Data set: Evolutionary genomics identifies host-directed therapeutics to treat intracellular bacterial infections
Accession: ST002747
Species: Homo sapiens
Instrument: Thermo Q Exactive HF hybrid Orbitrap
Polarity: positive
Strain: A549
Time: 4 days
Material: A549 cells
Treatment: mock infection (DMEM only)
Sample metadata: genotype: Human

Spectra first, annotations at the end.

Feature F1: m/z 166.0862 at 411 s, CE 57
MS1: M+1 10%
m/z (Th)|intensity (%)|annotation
103.054|24|C8H7+ (CH5NO2 lost)
120.081|100|C8H10N+ (CH2O2 lost)
Feature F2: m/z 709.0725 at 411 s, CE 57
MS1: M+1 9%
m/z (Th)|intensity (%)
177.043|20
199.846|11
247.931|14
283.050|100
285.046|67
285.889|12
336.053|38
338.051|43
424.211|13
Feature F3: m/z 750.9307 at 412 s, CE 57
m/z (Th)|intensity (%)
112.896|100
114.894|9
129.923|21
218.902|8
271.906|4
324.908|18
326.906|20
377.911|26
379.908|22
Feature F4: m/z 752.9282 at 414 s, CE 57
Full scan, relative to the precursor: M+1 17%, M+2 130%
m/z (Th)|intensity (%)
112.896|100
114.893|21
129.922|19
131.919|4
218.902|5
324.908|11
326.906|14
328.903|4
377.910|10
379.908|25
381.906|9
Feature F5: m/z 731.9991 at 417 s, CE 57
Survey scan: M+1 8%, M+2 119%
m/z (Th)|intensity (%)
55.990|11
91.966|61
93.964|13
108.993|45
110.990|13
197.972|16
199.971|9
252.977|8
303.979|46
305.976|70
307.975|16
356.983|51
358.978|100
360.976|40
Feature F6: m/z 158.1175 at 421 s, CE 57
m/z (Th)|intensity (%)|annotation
51.023|15|C4H3+
53.039|51|C4H5+
77.039|19|C6H5+ (C2H11NO2 lost)
81.034|5|C5H5O+ (C3H11NO lost)
95.049|100|C6H7O+ (C2H9NO lost)
105.045|42|
141.000|45|
158.118|10|C8H16NO2+ precursor
Feature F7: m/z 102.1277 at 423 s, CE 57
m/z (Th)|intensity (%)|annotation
58.065|13|C3H8N+ (C3H8 lost)
60.081|5|C3H10N+ (C3H6 lost)
74.096|18|C4H12N+ (C2H4 lost)
96.962|5|
102.128|100|C6H16N+ precursor
Feature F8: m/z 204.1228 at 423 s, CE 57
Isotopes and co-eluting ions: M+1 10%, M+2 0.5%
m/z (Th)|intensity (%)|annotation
60.081|12|C3H10N+ protonated trimethylamine
85.028|100|C4H5O2+ acylcarnitine marker
145.049|8|C6H9O4+ (C3H9N lost)
204.123|32|C9H18NO4+ precursor
Feature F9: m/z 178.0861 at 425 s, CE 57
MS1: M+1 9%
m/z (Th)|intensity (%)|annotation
53.968|1|
77.039|5|C6H5+
83.084|1|
88.021|5|
104.050|2|C7H6N+ (C3H6O2 lost)
124.075|2|C7H10NO+ (C3H2O lost)
132.044|5|C8H6NO+ (C2H6O lost)
134.096|3|C9H12N+ (CO2 lost)
150.093|2|
178.086|100|C10H12NO2+ precursor
Feature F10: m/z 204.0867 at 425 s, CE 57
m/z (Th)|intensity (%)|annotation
60.081|15|C3H10N+
85.028|100|C4H5O2+
145.049|12|C6H9O4+ (C2H5NO lost)
Feature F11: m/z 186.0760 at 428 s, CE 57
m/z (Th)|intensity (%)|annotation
53.039|7|C4H5+
56.050|11|C3H6N+
57.034|7|C3H5O+
60.044|10|C2H6NO+
65.039|12|C5H5+
67.054|80|C5H7+
67.935|9|
68.049|10|C4H6N+
69.033|9|C4H5O+
70.065|7|C4H8N+
71.049|10|C4H7O+
74.060|14|C3H8NO+
80.049|8|C5H6N+
81.033|10|C5H5O+
83.073|8|
84.045|10|C4H6NO+
95.049|41|C6H7O+ (C2H5NO3 lost)
96.044|26|C5H6NO+ (C3H6O3 lost)
97.028|10|C5H5O2+ (C3H7NO2 lost)
98.060|26|C5H8NO+ (C3H4O3 lost)
113.059|8|C6H9O2+ (C2H3NO2 lost)
126.055|33|C6H8NO2+ (C2H4O2 lost)
126.091|100|
138.055|50|C7H8NO2+ (CH4O2 lost)
144.066|60|C6H10NO3+ (C2H2O lost)
168.065|8|C8H10NO3+ (H2O lost)
168.102|73|
186.075|23|C8H12NO4+ precursor
Feature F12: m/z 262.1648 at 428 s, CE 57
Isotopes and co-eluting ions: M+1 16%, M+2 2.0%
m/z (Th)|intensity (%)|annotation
57.034|4|C3H5O+
59.049|18|C3H7O+
60.081|8|C3H10N+
85.028|100|C4H5O2+
145.049|8|C6H9O4+
262.165|97|C12H24NO5+ precursor
Feature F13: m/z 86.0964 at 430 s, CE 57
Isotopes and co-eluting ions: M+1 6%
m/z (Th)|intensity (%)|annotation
53.002|4|
56.050|17|C3H6N+ (C2H6 lost)
57.058|40|
58.065|10|C3H8N+ (C2H4 lost)
69.070|93|C5H9+ (NH3 lost)
86.096|100|C5H12N+ precursor
Feature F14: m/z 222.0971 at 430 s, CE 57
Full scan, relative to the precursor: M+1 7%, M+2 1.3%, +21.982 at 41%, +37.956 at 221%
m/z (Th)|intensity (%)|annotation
53.039|6|
55.018|7|
56.050|10|
60.045|18|C2H6NO+
68.050|12|C4H6N+
69.034|10|C4H5O+
69.070|8|
70.065|7|C4H8N+
80.049|9|C5H6N+
81.033|10|C5H5O+
84.044|54|C4H6NO+
86.096|37|
96.044|48|C5H6NO+
97.029|16|C5H5O2+
98.060|22|C5H8NO+
108.044|4|C6H6NO+
109.028|11|C6H5O2+
126.055|81|C6H8NO2+ (C2H8O4 lost)
127.039|7|C6H7O3+ (C2H9NO3 lost)
138.055|100|C7H8NO2+ (CH8O4 lost)
144.066|67|C6H10NO3+ (C2H6O3 lost)
168.065|30|C8H10NO3+ (3 H2O lost)
186.076|64|C8H12NO4+ (2 H2O lost)
204.087|52|C8H14NO5+ (H2O lost)
Feature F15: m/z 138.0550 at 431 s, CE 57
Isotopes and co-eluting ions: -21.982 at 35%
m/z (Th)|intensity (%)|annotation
69.034|30|C4H5O+ (C3H3NO lost)
82.065|13|C5H8N+ (C2O2 lost)
96.044|100|C5H6NO+ (C2H2O lost)
110.060|11|C6H8NO+ (CO lost)
138.055|59|C7H8NO2+ precursor
Feature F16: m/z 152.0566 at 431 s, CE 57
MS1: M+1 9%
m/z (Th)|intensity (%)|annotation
55.029|4|C2H3N2+ (C3H3N3O lost)
58.065|1|
80.024|3|C3H2N3+ (C2H4N2O lost)
82.040|2|C3H4N3+ (C2H2N2O lost)
93.008|1|C4HN2O+ (CH5N3 lost)
106.065|1|
107.035|2|C4H3N4+ (CH3NO lost)
109.051|1|
110.035|11|C4H4N3O+ (CH2N2 lost)
128.045|5|
134.046|1|
135.030|11|C5H3N4O+ (NH3 lost)
152.057|100|C5H6N5O+ precursor
Feature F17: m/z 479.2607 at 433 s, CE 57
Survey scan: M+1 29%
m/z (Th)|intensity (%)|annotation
70.065|35|C4H8N+
71.060|14|C3H7N2+
72.081|4|C4H10N+
86.060|2|C4H8NO+
88.087|2|C3H10N3+
91.054|33|C7H7+
107.049|4|C7H7O+
115.087|7|C5H11N2O+
116.071|11|C5H10NO2+
119.049|8|C8H7O+
126.103|3|C6H12N3+
136.076|54|C8H10NO+
158.129|2|C7H16N3O+
172.108|11|C7H14N3O2+
203.150|4|C8H19N4O2+
409.207|3|C19H29N4O6+ (C3H6N2 lost)
479.261|100|C22H35N6O6+ precursor
Feature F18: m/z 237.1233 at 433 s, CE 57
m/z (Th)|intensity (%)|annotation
91.055|5|C7H7+
103.054|25|C8H7+
120.081|100|C8H10N+
237.124|8|C12H17N2O3+ precursor
Feature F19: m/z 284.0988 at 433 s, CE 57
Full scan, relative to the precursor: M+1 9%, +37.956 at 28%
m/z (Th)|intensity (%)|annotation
110.035|7|C4H4N3O+
135.030|6|C5H3N4O+
152.057|100|C5H6N5O+
153.041|15|C5H5N4O2+
Feature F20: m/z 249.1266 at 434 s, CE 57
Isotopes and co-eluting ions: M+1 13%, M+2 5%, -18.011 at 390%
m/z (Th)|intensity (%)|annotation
55.054|23|C4H7+
56.050|4|C3H6N+
57.057|4|
72.081|100|C4H10N+ valine immonium
150.058|24|C5H12NO2S+ (C5H9NO lost)
249.127|15|C10H21N2O3S+ precursor

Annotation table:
F1 (166.0862): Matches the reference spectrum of Phenylalanine. Formula C9H11NO2, ion [M+H]+, structure NC(Cc1ccccc1)C(=O)O. Class: Organic acids and derivatives / Carboxylic acids and derivatives.
F2 (709.0725): Unassigned.
F3 (750.9307): Unassigned.
F4 (752.9282): Unassigned.
F5 (731.9991): No annotation.
F6 (158.1175): Composition C8H16NO2+; not identified further.
F7 (102.1277): Ion C6H16N+, likely [M+H]+ of C6H15N; structure open. Likely class: Organonitrogen compounds.
Chance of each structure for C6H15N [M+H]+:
- Triethylamine, CCN(CC)CC, p=39%
- hexylamine, CCCCCCN, p=14%
- 1,3-Dimethylbutylamine, CC(C)CC(C)N, p=5%
- Dipropylamine, CCCNCCC, p=3%
- something else, p=39%
F8 (204.1228): Putatively Acetylcarnitine (C9H17NO4, [M+H]+): CC(=O)OC(CC(=O)[O-])C[N+](C)(C)C. (Lipids and lipid-like molecules > Fatty Acyls)
F9 (178.0861): Composition C10H12NO2+; not identified further.
F10 (204.0867): Composition C8H14NO5+; not identified further.
F11 (186.0760): Composition C8H12NO4+; not identified further. Possibly formed in the source.
F12 (262.1648): Fragments are those of a acylcarnitine. Mass fits CAR 5:0;O, C12H23NO5, as [M+H]+.
F13 (86.0964): Composition C5H12N+; not identified further.
F14 (222.0971): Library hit: N-acetylglucosamine; C8H15NO6; [M+H]+; CC(O)=NC1C(O)OC(CO)C(O)C1O. The isomer N-Acetyl-D-Mannosamine (CC(=O)NC(C=O)C(O)C(O)C(O)CO) fits about as well. Compound class: Organooxygen compounds.
F15 (138.0550): Composition C7H8NO2+; not identified further. Possibly formed in the source.
F16 (152.0566): [M+H]+ of guanine (C5H5N5O); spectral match. Nc1nc(=O)c2[nH]cnc2[nH]1. Belongs to Organoheterocyclic compounds > Imidazopyrimidines. Co-elutes with F19, which gives this ion as a fragment: possibly formed in the source.
F17 (479.2607): Ion C22H35N6O6+, likely [M+H]+ of C22H34N6O6; structure open.
F18 (237.1233): Ion C12H17N2O3+, likely [M+H]+ of C12H16N2O3; structure open. Likely class: Carboxylic acids and derivatives.
F19 (284.0988): Ion C10H14N5O5+, likely [M+H]+ of C10H13N5O5; structure open. Likely class: Purine nucleosides.
Chance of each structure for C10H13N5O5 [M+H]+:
- Guanosine, Nc1nc2c(ncn2C2OC(CO)C(O)C2O)c(=O)[nH]1, p=43%
- something else, p=57%
F20 (249.1266): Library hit: CSCCC(NC(=O)C(N)C(C)C)C(=O)O; C10H20N2O3S; [M+H]+. (Organic acids and derivatives > Carboxylic acids and derivatives)
